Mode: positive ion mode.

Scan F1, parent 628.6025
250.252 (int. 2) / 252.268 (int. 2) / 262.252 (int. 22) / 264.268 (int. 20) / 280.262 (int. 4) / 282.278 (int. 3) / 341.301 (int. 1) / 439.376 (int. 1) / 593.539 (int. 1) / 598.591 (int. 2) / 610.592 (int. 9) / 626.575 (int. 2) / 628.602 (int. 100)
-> [M+H-H2O]+ of Cer 42:3;O2, C42H79NO3 (rule-based lipid annotation). It comes off at 8.1 min.
Annotated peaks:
- 628.602: C42H78NO2+ (precursor)
- 610.592: C42H76NO+ (loss of H2O)
- 598.591: C41H76NO+ (loss of CH2O)
- 282.278: C18H36NO+
- 280.262: C18H34NO+
- 264.268: C18H34N+
- 262.252: C18H32N+
- 252.268: C17H34N+
- 250.252: C17H32N+

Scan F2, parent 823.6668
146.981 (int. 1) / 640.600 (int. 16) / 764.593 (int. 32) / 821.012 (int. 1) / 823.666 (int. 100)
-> [M+Na]+ of SM 41:1;O2, C46H93N2O6P. (p = 0.95). It comes off at 8.2 min.
Annotated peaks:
- 823.666: C46H93N2NaO6P+ (precursor)
- 764.593: C43H84NNaO6P+ (loss of C3H9N)

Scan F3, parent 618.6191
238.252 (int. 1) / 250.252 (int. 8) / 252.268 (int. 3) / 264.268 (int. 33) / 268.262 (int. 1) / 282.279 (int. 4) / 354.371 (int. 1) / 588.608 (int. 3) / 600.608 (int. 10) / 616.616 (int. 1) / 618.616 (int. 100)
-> The ion is C41H80NO2+. Class: Sphingolipids. (p = 1.00). It comes off at 8.2 min.
Annotated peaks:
- 618.616: C41H80NO2+ (precursor)
- 600.608: C41H78NO+ (loss of H2O)
- 588.608: C40H78NO+ (loss of CH2O)
- 282.279: C18H36NO+
- 268.262: C17H34NO+
- 264.268: C18H34N+
- 252.268: C17H34N+
- 250.252: C17H32N+

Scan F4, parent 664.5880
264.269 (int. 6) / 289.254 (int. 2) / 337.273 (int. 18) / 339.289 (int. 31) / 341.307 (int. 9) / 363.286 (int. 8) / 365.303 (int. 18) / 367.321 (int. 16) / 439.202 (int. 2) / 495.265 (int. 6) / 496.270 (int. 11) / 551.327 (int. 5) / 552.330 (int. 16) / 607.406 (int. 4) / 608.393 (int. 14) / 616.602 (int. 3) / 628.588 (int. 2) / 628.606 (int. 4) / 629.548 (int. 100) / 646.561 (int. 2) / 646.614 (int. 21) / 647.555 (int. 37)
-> Lipid: DG 38:3 (C41H74O5, [M+NH4]+). Sum composition; the individual chains are not resolved. It comes off at 8.2 min.
Annotated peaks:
- 629.548: C41H73O4+ (loss of H2O + NH3)
- 367.321: C23H43O3+
- 365.303: C23H41O3+
- 363.286: C23H39O3+
- 339.289: C21H39O3+
- 337.273: C21H37O3+
- 264.269: C18H34N+

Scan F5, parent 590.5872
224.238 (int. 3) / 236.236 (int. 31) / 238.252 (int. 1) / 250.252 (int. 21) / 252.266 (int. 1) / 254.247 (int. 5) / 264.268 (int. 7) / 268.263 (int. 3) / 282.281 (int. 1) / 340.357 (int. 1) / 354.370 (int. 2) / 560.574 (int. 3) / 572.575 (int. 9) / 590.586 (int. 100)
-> The ion is C39H76NO2+. Class: Sphingolipids. (p = 0.99). It comes off at 8.3 min.
Annotated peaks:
- 590.586: C39H76NO2+ (precursor)
- 572.575: C39H74NO+ (loss of H2O)
- 560.574: C38H74NO+ (loss of CH2O)
- 268.263: C17H34NO+
- 264.268: C18H34N+
- 254.247: C16H32NO+
- 250.252: C17H32N+
- 238.252: C16H32N+
- 236.236: C16H30N+
- 224.238: C15H30N+

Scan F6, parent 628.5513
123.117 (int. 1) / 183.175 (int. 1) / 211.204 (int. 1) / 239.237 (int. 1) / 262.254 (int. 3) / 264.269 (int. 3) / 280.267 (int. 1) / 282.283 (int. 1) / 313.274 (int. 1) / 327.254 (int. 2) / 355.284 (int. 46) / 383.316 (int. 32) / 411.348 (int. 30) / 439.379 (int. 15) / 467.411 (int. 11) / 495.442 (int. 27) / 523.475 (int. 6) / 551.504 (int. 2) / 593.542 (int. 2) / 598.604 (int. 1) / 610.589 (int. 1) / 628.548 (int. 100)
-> triacylglycerol; TG 34:0; C37H70O6; [M+NH4]+. Sum composition; the individual chains are not resolved. It comes off at 8.3 min.
Annotated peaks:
- 628.548: C37H74NO6+ (precursor)
- 551.504: C35H67O4+ (loss of C2H7NO2)
- 495.442: C31H59O4+
- 467.411: C29H55O4+
- 439.379: C27H51O4+
- 411.348: C25H47O4+
- 383.316: C23H43O4+
- 355.284: C21H39O4+
- 327.254: C19H35O4+
- 264.269: C18H34N+
- 262.254: C18H32N+

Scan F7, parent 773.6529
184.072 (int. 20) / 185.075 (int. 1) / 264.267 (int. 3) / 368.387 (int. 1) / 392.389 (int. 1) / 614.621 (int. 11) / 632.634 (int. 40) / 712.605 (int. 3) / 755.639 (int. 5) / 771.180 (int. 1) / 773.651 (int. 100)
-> The ion is C44H90N2O6P+. Class: Organic phosphoric acids and derivatives. (p = 1.00). It comes off at 8.4 min.
Annotated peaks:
- 773.651: C44H90N2O6P+ (precursor)
- 755.639: C44H88N2O5P+ (loss of H2O)
- 632.634: C42H82NO2+
- 614.621: C42H80NO+
- 264.267: C18H34N+
- 184.072: C5H15NO4P+

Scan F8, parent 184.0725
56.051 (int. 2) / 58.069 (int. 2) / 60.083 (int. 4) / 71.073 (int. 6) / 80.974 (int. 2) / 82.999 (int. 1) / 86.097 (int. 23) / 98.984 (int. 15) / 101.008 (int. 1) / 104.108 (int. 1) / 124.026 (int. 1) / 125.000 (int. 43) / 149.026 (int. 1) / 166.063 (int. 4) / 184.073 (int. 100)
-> The ion is C5H15NO4P+. (p = 1.00). It comes off at 8.4 min.
Annotated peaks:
- 184.073: C5H15NO4P+ (precursor)
- 166.063: C5H13NO3P+ (loss of H2O)
- 125.000: C2H6O4P+ (loss of C3H9N)
- 98.984: H4O4P+ (loss of C5H11N)
- 86.097: C5H12N+ (loss of H3PO4)
- 80.974: H2O3P+

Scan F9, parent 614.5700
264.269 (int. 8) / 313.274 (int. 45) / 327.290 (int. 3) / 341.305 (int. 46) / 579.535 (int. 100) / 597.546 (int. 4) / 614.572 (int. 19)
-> Fragments are those of a diacylglycerol. Mass fits DG 16:0_18:0, C37H72O5, as [M+NH4]+. The spectrum gives chain length, not branching or attachment site. It comes off at 8.4 min.
Annotated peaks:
- 614.572: C37H76NO5+ (precursor)
- 579.535: C37H71O4+ (loss of H2O + NH3)
- 341.305: C21H41O3+
- 313.274: C19H37O3+
- 264.269: C18H34N+

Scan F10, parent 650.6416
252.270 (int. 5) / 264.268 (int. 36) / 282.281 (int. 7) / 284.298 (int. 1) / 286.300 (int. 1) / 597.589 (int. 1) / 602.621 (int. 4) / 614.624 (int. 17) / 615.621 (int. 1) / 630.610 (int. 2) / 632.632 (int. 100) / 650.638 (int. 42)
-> Fragments are those of a ceramide. Mass fits Cer 18:1;O2/24:0, C42H83NO3, as [M+H]+. It comes off at 8.4 min.
Annotated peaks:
- 650.638: C42H84NO3+ (precursor)
- 632.632: C42H82NO2+ (loss of H2O)
- 614.624: C42H80NO+ (loss of 2 H2O)
- 282.281: C18H36NO+
- 264.268: C18H34N+
- 252.270: C17H34N+

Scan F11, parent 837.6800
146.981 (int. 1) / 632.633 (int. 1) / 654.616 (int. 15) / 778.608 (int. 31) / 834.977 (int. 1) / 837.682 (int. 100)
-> [M+Na]+ of SM 42:1;O2, C47H95N2O6P. (p = 0.94). It comes off at 8.4 min.
Annotated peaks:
- 837.682: C47H95N2NaO6P+ (precursor)
- 778.608: C44H86NNaO6P+ (loss of C3H9N)

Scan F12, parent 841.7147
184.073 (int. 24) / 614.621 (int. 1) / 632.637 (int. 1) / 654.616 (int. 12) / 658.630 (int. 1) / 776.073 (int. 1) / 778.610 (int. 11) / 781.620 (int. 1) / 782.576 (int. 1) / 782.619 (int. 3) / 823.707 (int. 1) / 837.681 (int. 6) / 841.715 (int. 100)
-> sphingomyelin; SM 44:2;O2; C49H97N2O6P; [M+H]+. Sum composition; the individual chains are not resolved. It comes off at 8.4 min.
Annotated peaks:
- 841.715: C49H98N2O6P+ (precursor)
- 184.073: C5H15NO4P+

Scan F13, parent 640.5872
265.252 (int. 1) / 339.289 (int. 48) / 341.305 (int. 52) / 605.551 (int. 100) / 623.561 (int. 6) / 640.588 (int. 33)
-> Head-group and chain ions give diacylglycerol: DG 18:0_18:1, C39H74O5, [M+NH4]+. It comes off at 8.5 min.
Annotated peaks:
- 640.588: C39H78NO5+ (precursor)
- 623.561: C39H75O5+ (loss of NH3)
- 605.551: C39H73O4+ (loss of H2O + NH3)
- 341.305: C21H41O3+
- 339.289: C21H39O3+

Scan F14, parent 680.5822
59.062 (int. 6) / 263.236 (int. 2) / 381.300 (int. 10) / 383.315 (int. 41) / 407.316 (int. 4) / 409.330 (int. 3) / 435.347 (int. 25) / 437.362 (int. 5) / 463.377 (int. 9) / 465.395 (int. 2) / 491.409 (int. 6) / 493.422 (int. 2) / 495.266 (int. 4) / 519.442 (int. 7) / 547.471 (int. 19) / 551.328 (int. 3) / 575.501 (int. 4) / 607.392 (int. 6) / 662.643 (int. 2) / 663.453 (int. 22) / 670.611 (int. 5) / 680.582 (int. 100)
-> Level 3: TG 38:2 | C41H74O6 | [M+NH4]+. It comes off at 8.5 min.
Annotated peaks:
- 680.582: C41H78NO6+ (precursor)
- 575.501: C37H67O4+
- 547.471: C35H63O4+
- 519.442: C33H59O4+
- 493.422: C31H57O4+
- 491.409: C31H55O4+
- 465.395: C29H53O4+
- 463.377: C29H51O4+
- 437.362: C27H49O4+
- 435.347: C27H47O4+
- 409.330: C25H45O4+
- 407.316: C25H43O4+
- 383.315: C23H43O4+
- 381.300: C23H41O4+
- 263.236: C18H31O+

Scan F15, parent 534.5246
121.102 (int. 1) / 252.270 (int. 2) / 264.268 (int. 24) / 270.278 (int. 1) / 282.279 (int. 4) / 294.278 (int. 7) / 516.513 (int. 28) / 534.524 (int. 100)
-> Head-group and chain ions give ceramide: Cer 18:1;O2/17:0, C35H69NO3, [M+H-H2O]+. Double-bond positions are not determined. It comes off at 8.5 min.
Annotated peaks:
- 534.524: C35H68NO2+ (precursor)
- 516.513: C35H66NO+ (loss of H2O)
- 294.278: C19H36NO+
- 282.279: C18H36NO+
- 264.268: C18H34N+

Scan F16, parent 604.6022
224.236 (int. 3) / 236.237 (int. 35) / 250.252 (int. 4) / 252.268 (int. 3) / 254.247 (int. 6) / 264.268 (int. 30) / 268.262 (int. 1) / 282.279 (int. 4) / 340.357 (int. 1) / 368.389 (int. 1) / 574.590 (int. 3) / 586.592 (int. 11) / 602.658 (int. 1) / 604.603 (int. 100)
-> The ion is C40H78NO2+. Class: Sphingolipids. (p = 0.99). It comes off at 8.5 min.
Annotated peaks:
- 604.603: C40H78NO2+ (precursor)
- 586.592: C40H76NO+ (loss of H2O)
- 574.590: C39H76NO+ (loss of CH2O)
- 282.279: C18H36NO+
- 264.268: C18H34N+
- 254.247: C16H32NO+
- 252.268: C17H34N+
- 250.252: C17H32N+
- 236.237: C16H30N+
- 224.236: C15H30N+

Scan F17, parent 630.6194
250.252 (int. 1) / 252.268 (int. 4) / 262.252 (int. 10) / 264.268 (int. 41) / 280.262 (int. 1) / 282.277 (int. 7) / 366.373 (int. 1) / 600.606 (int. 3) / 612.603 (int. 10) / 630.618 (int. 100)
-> The ion is C42H80NO2+. Class: Sphingolipids. (p = 1.00). It comes off at 8.5 min.
Annotated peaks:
- 630.618: C42H80NO2+ (precursor)
- 612.603: C42H78NO+ (loss of H2O)
- 600.606: C41H78NO+ (loss of CH2O)
- 282.277: C18H36NO+
- 264.268: C18H34N+
- 262.252: C18H32N+
- 252.268: C17H34N+

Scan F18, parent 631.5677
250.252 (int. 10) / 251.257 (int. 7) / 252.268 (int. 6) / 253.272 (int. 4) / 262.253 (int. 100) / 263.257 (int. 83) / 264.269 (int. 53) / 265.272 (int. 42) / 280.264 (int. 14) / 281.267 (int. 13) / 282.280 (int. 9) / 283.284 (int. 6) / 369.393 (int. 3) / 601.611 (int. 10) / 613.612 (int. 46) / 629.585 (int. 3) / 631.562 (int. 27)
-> Not annotated. It comes off at 8.5 min.

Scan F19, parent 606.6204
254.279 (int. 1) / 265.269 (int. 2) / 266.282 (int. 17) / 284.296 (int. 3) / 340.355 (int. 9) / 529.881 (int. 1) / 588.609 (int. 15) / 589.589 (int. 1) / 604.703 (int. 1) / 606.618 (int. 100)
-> The ion is C40H80NO2+. (p = 0.99). It comes off at 8.6 min.
Annotated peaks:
- 606.618: C40H80NO2+ (precursor)
- 589.589: C40H77O2+ (loss of NH3)
- 588.609: C40H78NO+ (loss of H2O)
- 340.355: C22H46NO+
- 284.296: C18H38NO+
- 266.282: C18H36N+

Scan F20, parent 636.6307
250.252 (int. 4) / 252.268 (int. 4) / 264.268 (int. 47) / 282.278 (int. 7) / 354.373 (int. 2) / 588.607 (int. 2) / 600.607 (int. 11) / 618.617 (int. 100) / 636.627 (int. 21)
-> ceramide; Cer 18:1;O2/23:0; C41H81NO3; [M+H]+. Double-bond positions are not determined. It comes off at 8.7 min.
Annotated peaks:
- 636.627: C41H82NO3+ (precursor)
- 618.617: C41H80NO2+ (loss of H2O)
- 600.607: C41H78NO+ (loss of 2 H2O)
- 282.278: C18H36NO+
- 264.268: C18H34N+
- 252.268: C17H34N+
- 250.252: C17H32N+

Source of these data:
Organism or sample type: Homo sapiens
Preparation in this study: Serum lipid extraction.
Study design: Serum lipidomics of patients with secondary progressive multiple sclerosis (SPMS) compared with benign multiple sclerosis (BMS). The aim is to find lipid biomarkers that distinguish SPMS from BMS. Pooled plasma, lipid standards and experiment pool runs serve as controls.
Method: LC-QTOF positive mode
Material: serum
Clinical group: benign multiple sclerosis
Study: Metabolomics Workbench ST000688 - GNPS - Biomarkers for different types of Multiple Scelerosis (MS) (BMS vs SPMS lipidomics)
